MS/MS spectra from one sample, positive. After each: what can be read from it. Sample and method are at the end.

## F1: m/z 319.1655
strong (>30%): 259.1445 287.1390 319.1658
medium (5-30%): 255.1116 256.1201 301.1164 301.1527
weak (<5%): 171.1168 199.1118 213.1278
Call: C17H23N2O4+; most likely C17H22N2O4 as [M+H]+. No structure assigned. Retention 4.0 min.

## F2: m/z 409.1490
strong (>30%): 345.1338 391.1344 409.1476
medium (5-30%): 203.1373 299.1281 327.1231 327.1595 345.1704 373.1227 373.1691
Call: C20H25O9+; most likely C20H24O9 as [M+H]+. No structure assigned. Retention 5.0 min.

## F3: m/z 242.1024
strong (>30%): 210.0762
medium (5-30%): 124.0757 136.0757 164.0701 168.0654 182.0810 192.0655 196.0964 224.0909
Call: C11H16NO5+; most likely C11H15NO5 as [M+H]+. No structure assigned. Retention 3.8 min.

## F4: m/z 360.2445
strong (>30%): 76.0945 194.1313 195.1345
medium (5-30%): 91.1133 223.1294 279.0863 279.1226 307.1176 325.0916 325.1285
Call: No annotation. Retention 3.6 min.

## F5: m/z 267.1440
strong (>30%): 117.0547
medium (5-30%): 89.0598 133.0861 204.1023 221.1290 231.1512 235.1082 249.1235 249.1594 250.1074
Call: C11H23O7+; most likely C11H22O7 as [M+H]+. No structure assigned. Likely class: Carboxylic acids and derivatives. Retention 3.4 min.

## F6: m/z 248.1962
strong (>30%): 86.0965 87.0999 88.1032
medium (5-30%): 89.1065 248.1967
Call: Not annotated. Retention 3.5 min.

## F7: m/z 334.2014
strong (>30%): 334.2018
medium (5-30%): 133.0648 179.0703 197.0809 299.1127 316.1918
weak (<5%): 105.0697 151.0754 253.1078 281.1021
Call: The ion is C19H28NO4+. Retention 4.1 min.

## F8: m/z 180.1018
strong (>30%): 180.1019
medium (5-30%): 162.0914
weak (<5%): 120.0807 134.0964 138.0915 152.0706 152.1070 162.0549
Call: The ion is C10H14NO2+. Retention 3.5 min.

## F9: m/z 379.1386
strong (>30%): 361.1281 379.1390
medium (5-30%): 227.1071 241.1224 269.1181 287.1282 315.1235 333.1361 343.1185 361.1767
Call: The ion is C19H23O8+. Retention 4.2 min.

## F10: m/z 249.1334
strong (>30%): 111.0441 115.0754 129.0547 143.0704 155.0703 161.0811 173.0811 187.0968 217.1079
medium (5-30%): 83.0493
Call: C11H21O6+; most likely C11H20O6 as [M+H]+. No structure assigned. Retention 4.8 min.
Chance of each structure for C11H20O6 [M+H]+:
  0.13 6-O-[2-(2-hydroxyethoxy)ethyl] 1-O-methyl hexanedioate, COC(=O)CCCCC(=O)OCCOCCO (in silico)
  0.04 O=C(O)CCCCCC(=O)OCCOCCO (in silico)
  0.83 other

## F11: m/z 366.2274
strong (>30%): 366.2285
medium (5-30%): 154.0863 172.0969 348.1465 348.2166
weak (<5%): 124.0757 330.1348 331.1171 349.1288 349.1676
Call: The ion is C20H32NO5+. Retention 4.4 min.

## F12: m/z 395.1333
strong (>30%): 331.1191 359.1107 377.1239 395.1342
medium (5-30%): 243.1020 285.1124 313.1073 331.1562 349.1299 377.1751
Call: C19H23O9+; most likely C19H22O9 as [M+H]+. No structure assigned. Retention 3.8 min.

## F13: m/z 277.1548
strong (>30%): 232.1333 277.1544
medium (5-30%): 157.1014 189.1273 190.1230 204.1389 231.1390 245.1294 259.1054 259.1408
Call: The ion is C15H21N2O3+. Retention 4.4 min.

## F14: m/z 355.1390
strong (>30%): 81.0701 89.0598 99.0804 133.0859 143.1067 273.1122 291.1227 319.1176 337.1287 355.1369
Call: The ion is C17H23O8+. Retention 4.4 min.

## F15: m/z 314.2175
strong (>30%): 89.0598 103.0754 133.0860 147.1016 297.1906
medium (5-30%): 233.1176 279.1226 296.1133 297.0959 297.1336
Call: C13H32NO7+; most likely C13H28O7 as [M+NH4]+. No structure assigned. Retention 3.7 min.
Chance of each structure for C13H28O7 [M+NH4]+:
  0.46 hexaethylene glycol monomethyl ether, COCCOCCOCCOCCOCCOCCO
  0.54 other

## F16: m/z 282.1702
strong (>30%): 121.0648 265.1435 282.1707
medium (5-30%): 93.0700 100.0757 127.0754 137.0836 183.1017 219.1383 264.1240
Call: The ion is C15H24NO4+. Retention 4.5 min.

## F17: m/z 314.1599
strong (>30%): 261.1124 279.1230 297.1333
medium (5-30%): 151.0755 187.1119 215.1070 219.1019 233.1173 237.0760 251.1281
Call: C15H24NO6+; most likely C15H20O6 as [M+NH4]+. No structure assigned. Retention 5.2 min.

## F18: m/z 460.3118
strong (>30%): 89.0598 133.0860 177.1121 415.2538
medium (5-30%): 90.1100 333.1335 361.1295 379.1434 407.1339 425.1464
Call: C20H46NO10+; most likely C20H42O10 as [M+NH4]+. No structure assigned. Likely class: Organooxygen compounds. Retention 3.9 min.

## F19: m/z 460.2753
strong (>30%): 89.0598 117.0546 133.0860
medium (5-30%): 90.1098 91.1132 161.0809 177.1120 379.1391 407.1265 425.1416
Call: C19H42NO11+; most likely C19H38O11 as [M+NH4]+. No structure assigned. Likely class: Carboxylic acids and derivatives. Retention 4.6 min.
Chance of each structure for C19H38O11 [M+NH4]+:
  0.23 COC(=O)COCCOCCOCCOCCOCCOCCOCCOCCO
  0.07 O=C(O)CCOCCOCCOCCOCCOCCOCCOCCOCCO
  0.70 other

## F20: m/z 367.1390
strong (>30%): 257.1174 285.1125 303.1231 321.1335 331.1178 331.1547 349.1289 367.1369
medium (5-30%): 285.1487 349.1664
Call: The ion is C18H23O8+. Retention 4.8 min.

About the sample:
Source given for the study: environmental samples
Acquired on: Q Exactive
Preparation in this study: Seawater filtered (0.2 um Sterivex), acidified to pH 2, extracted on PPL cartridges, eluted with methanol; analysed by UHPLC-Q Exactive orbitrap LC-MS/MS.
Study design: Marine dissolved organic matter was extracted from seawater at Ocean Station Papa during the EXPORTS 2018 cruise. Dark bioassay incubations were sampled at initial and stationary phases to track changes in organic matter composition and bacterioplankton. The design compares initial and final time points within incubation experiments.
Run details: material: seawater dissolved organic matter extract; time: initial; extract: PPL solid-phase extraction, methanol eluate; setting: dark incubation experiment
Study: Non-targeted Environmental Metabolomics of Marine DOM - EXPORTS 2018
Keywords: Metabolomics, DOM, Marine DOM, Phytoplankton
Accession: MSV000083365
